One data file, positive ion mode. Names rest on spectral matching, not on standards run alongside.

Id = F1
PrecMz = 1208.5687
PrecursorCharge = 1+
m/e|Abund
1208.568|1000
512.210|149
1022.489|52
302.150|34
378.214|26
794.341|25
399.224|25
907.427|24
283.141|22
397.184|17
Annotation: Unassigned. Observed at 3.5 min.

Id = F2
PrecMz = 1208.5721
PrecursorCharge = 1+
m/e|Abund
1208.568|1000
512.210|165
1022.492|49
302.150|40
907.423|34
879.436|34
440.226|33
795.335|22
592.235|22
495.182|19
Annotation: Unknown. Observed at 3.6 min.

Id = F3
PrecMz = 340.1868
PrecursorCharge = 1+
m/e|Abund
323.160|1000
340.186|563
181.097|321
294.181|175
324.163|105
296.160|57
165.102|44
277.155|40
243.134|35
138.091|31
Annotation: Likely formula C16H25N3O5 ([M+H]+, ion C16H26N3O5+). (p = 0.72). Observed at 3.6 min.
Peaks: 165.102 C9H13N2O+; 181.097 C9H13N2O2+; 294.181 C15H24N3O3+ (CH2O2 lost); 296.160 C14H22N3O4+ (C2H4O lost); 323.160 C16H23N2O5+ (NH3 lost); 340.186 C16H26N3O5+ (precursor)

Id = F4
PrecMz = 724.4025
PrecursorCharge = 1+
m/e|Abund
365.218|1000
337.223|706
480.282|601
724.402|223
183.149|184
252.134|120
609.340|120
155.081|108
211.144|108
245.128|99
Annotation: Likely formula C37H53N7O8 ([M+H]+, ion C37H54N7O8+). (p = 0.98). Observed at 3.6 min.
Peaks: 155.081 C7H11N2O2+; 183.149 C10H19N2O+; 211.144 C11H19N2O2+; 245.128 C14H17N2O2+; 252.134 C12H18N3O3+; 480.282 C23H38N5O6+; 724.402 C37H54N7O8+ (precursor)
Possible structures for C37H53N7O8 [M+H]+ (probability): CCC(C)C(NC(=O)C1CCCN1C(=O)CNC(=O)C1CCCN1C(=O)C(Cc1ccccc1)NC(=O)C1CCCN1)C(=O)N1CCCC1C(=O)O (in silico): 0.15; CC(C)CC(NC(=O)C1CCCN1C(=O)CNC(=O)C1CCCN1C(=O)C(Cc1ccccc1)NC(=O)C1CCCN1)C(=O)N1CCCC1C(=O)O (in silico): 0.03; something else: 0.82

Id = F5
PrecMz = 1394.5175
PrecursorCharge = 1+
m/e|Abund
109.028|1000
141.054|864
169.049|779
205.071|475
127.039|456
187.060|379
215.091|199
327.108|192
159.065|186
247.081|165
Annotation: No confident match or formula. Observed at 3.7 min.

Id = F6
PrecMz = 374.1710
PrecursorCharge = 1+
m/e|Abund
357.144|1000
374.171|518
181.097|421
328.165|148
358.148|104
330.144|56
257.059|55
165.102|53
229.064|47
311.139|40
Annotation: The ion is C19H24N3O5+. (p = 0.98). Observed at 3.7 min.
Peaks: 165.102 C9H13N2O+; 181.097 C9H13N2O2+; 229.064 C17H9O+; 328.165 C18H22N3O3+ (CH2O2 lost); 330.144 C17H20N3O4+ (C2H4O lost); 357.144 C19H21N2O5+ (NH3 lost); 374.171 C19H24N3O5+ (precursor)

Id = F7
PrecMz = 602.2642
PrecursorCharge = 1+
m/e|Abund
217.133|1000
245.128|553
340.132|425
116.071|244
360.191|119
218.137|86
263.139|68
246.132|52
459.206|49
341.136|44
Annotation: Likely formula C29H39N5O7S ([M+H]+, ion C29H40N5O7S+). (p = 0.99). Observed at 3.9 min.
Peaks: 116.071 C5H10NO2+; 217.133 C13H17N2O+; 245.128 C14H17N2O2+; 263.139 C14H19N2O3+; 340.132 C15H22N3O4S+; 459.206 C23H31N4O4S+
Possible structures for C29H39N5O7S [M+H]+ (probability): CSCCC(NC(=O)C1CCC(=O)N1)C(=O)N1CCCC1C(=O)NC(Cc1ccccc1)C(=O)N1CCCC1C(=O)O (in silico): 0.22; something else: 0.78

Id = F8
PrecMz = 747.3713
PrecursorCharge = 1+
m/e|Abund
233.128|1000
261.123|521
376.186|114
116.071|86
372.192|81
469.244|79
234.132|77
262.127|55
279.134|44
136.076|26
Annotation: Likely formula C39H50N6O9 ([M+H]+, ion C39H51N6O9+). (p = 0.96). Observed at 4.3 min.
Peaks: 116.071 C5H10NO2+; 233.128 C13H17N2O2+; 261.123 C14H17N2O3+; 372.192 C20H26N3O4+; 376.186 C19H26N3O5+

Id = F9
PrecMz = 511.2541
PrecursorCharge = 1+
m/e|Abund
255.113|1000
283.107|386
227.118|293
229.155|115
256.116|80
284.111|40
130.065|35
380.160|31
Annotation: Likely formula C27H34N4O6 ([M+H]+, ion C27H35N4O6+). (p = 0.95). Observed at 4.5 min.
Peaks: 227.118 C14H15N2O+; 229.155 C11H21N2O3+; 255.113 C15H15N2O2+; 283.107 C16H15N2O3+

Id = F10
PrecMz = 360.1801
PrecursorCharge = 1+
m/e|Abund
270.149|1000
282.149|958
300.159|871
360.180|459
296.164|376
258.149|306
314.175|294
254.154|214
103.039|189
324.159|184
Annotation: Likely formula C20H25NO5 ([M+H]+, ion C20H26NO5+). (p = 0.78). Observed at 5.0 min.
Peaks: 103.039 C4H7O3+; 254.154 C17H20NO+; 258.149 C16H20NO2+; 270.149 C17H20NO2+ (C3H6O3 lost); 282.149 C18H20NO2+ (C2H6O3 lost); 296.164 C19H22NO2+ (CH2O2 + H2O lost); 300.159 C18H22NO3+ (C2H4O2 lost); 314.175 C19H24NO3+ (CH2O2 lost); 324.159 C20H22NO3+ (2 H2O lost); 360.180 C20H26NO5+ (precursor)

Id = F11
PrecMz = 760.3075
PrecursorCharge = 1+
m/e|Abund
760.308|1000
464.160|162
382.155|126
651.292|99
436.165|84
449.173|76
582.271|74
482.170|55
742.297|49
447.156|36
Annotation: No confident match or formula. Observed at 5.5 min.

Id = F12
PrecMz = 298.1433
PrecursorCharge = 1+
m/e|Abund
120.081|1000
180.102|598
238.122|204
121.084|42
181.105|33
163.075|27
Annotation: Likely formula C18H19NO3 ([M+H]+, ion C18H20NO3+). Class: Carboxylic acids and derivatives. (p = 0.99). Observed at 5.6 min.
Peaks: 120.081 C8H10N+; 180.102 C10H14NO2+; 238.122 C16H16NO+ (C2H4O2 lost)
Possible structures for C18H19NO3 [M+H]+ (probability): methyl 3-phenyl-2-[(2-phenylacetyl)amino]propanoate, COC(=O)C(Cc1ccccc1)NC(=O)Cc1ccccc1 (in silico): 0.20; something else: 0.80

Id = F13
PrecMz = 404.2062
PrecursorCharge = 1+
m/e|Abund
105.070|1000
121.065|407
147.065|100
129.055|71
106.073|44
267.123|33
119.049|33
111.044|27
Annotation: Likely formula C22H26O6 ([M+NH4]+, ion C22H30NO6+). (p = 0.96). Observed at 5.8 min.
Peaks: 105.070 C8H9+; 121.065 C8H9O+; 129.055 C6H9O3+; 147.065 C6H11O4+
Possible structures for C22H26O6 [M+NH4]+ (probability): Cc1ccc(C2OC3COC(c4ccc(C)cc4)OC3C(C(O)CO)O2)cc1: 0.47; Cc1ccc(C2OCC(C(O)C(O)C3COC(c4ccc(C)cc4)O3)O2)cc1: 0.09; Cc1ccccc1C1OC2COC(c3ccccc3C)OC2C(C(O)CO)O1: 0.04; Cc1ccc(C2OCC(C3OC(c4ccc(C)cc4)OC3C(O)CO)O2)cc1: 0.03; something else: 0.37

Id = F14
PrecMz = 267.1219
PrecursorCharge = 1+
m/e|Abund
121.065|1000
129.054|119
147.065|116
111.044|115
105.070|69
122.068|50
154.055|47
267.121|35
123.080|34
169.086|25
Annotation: The ion is C14H19O5+. (p = 0.99). Observed at 5.9 min.
Peaks: 105.070 C8H9+; 111.044 C6H7O2+; 121.065 C8H9O+; 129.054 C6H9O3+; 147.065 C6H11O4+; 267.121 C14H19O5+ (precursor)

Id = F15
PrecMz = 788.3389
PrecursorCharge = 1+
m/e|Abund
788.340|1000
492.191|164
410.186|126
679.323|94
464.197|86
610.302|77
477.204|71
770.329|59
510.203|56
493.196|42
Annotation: No annotation. Observed at 6.2 min.

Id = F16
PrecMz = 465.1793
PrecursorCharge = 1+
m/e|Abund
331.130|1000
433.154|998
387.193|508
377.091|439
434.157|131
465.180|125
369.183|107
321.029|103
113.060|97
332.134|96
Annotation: Unknown. Observed at 6.6 min.

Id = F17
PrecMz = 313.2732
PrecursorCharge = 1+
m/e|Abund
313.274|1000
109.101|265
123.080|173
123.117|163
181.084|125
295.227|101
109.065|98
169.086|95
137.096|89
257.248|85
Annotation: The ion is C19H37O3+. (p = 0.92). Observed at 7.2 min.
Peaks: 109.065 C7H9O+; 109.101 C8H13+; 123.080 C8H11O+; 123.117 C9H15+; 137.096 C9H13O+; 257.248 C16H33O2+ (C3H4O lost); 313.274 C19H37O3+ (precursor)

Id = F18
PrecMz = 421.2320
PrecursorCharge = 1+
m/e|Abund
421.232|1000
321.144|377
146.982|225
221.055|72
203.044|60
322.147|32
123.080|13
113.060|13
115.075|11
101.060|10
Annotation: Likely formula C18H39O7P ([M+Na]+, ion C18H39NaO7P+). (p = 0.99). Observed at 7.5 min.
Peaks: 146.982 C2H5NaO4P+; 203.044 C6H13NaO4P+; 221.055 C6H15NaO5P+; 321.144 C12H27NaO6P+; 421.232 C18H39NaO7P+ (precursor)
Possible structures for C18H39O7P [M+Na]+ (probability): Tri(butoxyethyl)phosphate, CCCCOCCOP(=O)(OCCOCCCC)OCCOCCCC: 0.17; something else: 0.83

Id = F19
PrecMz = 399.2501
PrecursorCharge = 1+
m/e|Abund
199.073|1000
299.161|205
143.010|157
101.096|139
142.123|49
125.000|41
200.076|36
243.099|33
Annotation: Neutral formula C18H39O7P ([M+H]+); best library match Tri(butoxyethyl)phosphate, SMILES C(COCCCC)OP(=O)(OCCOCCCC)OCCOCCCC. A positional isomer or stereoisomer could give the same spectrum. Observed at 7.5 min.
Peaks: 125.000 C2H6O4P+; 143.010 C2H8O5P+; 199.073 C6H16O5P+; 243.099 C8H20O6P+; 299.161 C12H28O6P+ (*OP(=O)(OCCOCCCC)OCCOCCCC)

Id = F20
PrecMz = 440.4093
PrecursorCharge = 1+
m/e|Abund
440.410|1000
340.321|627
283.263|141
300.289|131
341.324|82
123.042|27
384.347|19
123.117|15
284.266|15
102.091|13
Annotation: Likely formula C27H53NO3 ([M+H]+, ion C27H54NO3+). (p = 0.95). Observed at 7.5 min.
Peaks: 283.263 C18H35O2+; 300.289 C18H38NO2+; 340.321 C21H42NO2+; 440.410 C27H54NO3+ (precursor)
Possible structures for C27H53NO3 [M+H]+ (probability): CCCCCCCCCCCCCCCC(=O)OCCN1C(C)(C)CC(O)CC1(C)C (in silico): 0.21; something else: 0.79

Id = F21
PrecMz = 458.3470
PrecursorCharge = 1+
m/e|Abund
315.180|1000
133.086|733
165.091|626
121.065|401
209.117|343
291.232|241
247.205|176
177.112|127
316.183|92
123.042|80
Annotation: Likely formula C25H44O6 ([M+NH4]+, ion C25H48NO6+). Class: Benzene and substituted derivatives. (p = 0.98). Observed at 7.7 min.
Peaks: 121.065 C8H9O+; 165.091 C10H13O2+; 209.117 C12H17O3+; 247.205 C17H27O+; 315.180 C16H27O6+
Possible structures for C25H44O6 [M+NH4]+ (probability): CCCCCCC(C)(C)c1ccc(OCCOCCOCCOCCOCCO)cc1: 0.43; CCCCCCCCCc1ccc(OCCOCCOCCOCCOCCO)cc1: 0.11; CCCCCC(C)(CC)c1ccc(OCCOCCOCCOCCOCCO)cc1: 0.04; CCC(C)CCC(CC)c1ccc(OCCOCCOCCOCCOCCO)cc1: 0.04; something else: 0.38

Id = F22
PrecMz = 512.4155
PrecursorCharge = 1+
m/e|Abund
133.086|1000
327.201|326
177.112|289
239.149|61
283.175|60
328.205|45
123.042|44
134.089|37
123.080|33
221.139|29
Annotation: Likely formula C26H54O8 ([M+NH4]+, ion C26H58NO8+). (p = 0.96). Observed at 7.8 min.
Peaks: 133.086 C6H13O3+; 177.112 C8H17O4+; 239.149 C10H23O6+; 283.175 C12H27O7+; 327.201 C14H31O8+
Possible structures for C26H54O8 [M+NH4]+ (probability): Dodecylheptaglycol, CCCCCCCCCCCCOCCOCCOCCOCCOCCOCCOCCO: 0.38; CCCCCCCCCCC(C)OCCOCCOCCOCCOCCOCCOCCO (in silico): 0.04; CCCCCCCC(CCCC)OCCOCCOCCOCCOCCOCCOCCO: 0.04; something else: 0.54

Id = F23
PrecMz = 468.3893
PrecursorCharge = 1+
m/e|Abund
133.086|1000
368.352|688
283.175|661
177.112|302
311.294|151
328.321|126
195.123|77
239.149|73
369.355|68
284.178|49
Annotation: The ion is C24H54NO7+. Class: Organooxygen compounds. (p = 0.96). Observed at 7.8 min.
Peaks: 195.123 C8H19O5+; 239.149 C10H23O6+; 283.175 C12H27O7+; 368.352 C23H46NO2+

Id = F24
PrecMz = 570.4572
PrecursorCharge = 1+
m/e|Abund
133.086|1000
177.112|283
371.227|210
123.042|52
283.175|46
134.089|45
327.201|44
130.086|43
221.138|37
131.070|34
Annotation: Likely formula C29H60O9 ([M+NH4]+, ion C29H64NO9+). Class: Organooxygen compounds. (p = 0.92). Observed at 8.0 min.
Peaks: 133.086 C6H13O3+; 177.112 C8H17O4+; 283.175 C12H27O7+; 327.201 C14H31O8+; 371.227 C16H35O9+
Possible structures for C29H60O9 [M+NH4]+ (probability): CCCCCCCCCCCC(C)OCCOCCOCCOCCOCCOCCOCCOCCO: 0.27; CCCCCCCCCCCCCOCCOCCOCCOCCOCCOCCOCCOCCO: 0.18; something else: 0.55

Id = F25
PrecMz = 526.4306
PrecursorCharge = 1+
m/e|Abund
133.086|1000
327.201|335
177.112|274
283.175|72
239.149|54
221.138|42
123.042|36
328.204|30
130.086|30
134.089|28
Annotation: Likely formula C27H56O8 ([M+NH4]+, ion C27H60NO8+). (p = 0.98). Observed at 8.0 min.
Peaks: 239.149 C10H23O6+; 283.175 C12H27O7+; 327.201 C14H31O8+
Possible structures for C27H56O8 [M+NH4]+ (probability): CCCCCCCCCCCCCOCCOCCOCCOCCOCCOCCOCCO: 0.17; CCCCCCCCCCCC(C)OCCOCCOCCOCCOCCOCCOCCO (in silico): 0.09; something else: 0.74

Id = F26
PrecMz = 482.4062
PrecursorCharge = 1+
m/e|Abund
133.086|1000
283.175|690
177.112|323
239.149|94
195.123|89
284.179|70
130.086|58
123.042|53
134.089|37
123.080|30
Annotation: Likely formula C25H52O7 ([M+NH4]+, ion C25H56NO7+). (p = 0.90). Observed at 8.0 min.
Peaks: 195.123 C8H19O5+; 239.149 C10H23O6+; 283.175 C12H27O7+
Possible structures for C25H52O7 [M+NH4]+ (probability): CCCCCCCCCCCCCOCCOCCOCCOCCOCCOCCO: 0.24; CCCCCCCCCCCC(C)OCCOCCOCCOCCOCCOCCO (in silico): 0.08; something else: 0.68

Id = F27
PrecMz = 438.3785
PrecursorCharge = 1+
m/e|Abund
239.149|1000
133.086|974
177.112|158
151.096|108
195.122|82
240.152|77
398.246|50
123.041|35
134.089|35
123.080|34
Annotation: Likely formula C23H48O6 ([M+NH4]+, ion C23H52NO6+). Class: Organooxygen compounds. (p = 0.92). Observed at 8.1 min.
Peaks: 151.096 C6H15O4+; 195.122 C8H19O5+; 239.149 C10H23O6+
Possible structures for C23H48O6 [M+NH4]+ (probability): 2-[2-[2-[2-(2-tridecoxyethoxy)ethoxy]ethoxy]ethoxy]ethanol, CCCCCCCCCCCCCOCCOCCOCCOCCOCCO: 0.13; CCCCCCCCCCCC(C)OCCOCCOCCOCCOCCO (in silico): 0.12; something else: 0.75

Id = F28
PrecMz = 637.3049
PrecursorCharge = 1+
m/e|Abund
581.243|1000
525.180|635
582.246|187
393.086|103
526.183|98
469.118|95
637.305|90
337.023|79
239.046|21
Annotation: Not annotated. Observed at 8.3 min.

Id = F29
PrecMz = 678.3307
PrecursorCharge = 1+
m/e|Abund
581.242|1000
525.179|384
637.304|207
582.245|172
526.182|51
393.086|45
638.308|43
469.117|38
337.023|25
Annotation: Unassigned. Observed at 8.3 min.

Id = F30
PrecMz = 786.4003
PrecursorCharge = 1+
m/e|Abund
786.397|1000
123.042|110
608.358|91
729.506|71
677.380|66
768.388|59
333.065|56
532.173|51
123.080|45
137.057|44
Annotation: Unassigned. Observed at 8.3 min.

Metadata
Source: Streptomyces sp.
Instrument: Q Exactive
Time: 14 days
Material: culture extract
Medium: ISP-2 agar
Extract: methanol
Method: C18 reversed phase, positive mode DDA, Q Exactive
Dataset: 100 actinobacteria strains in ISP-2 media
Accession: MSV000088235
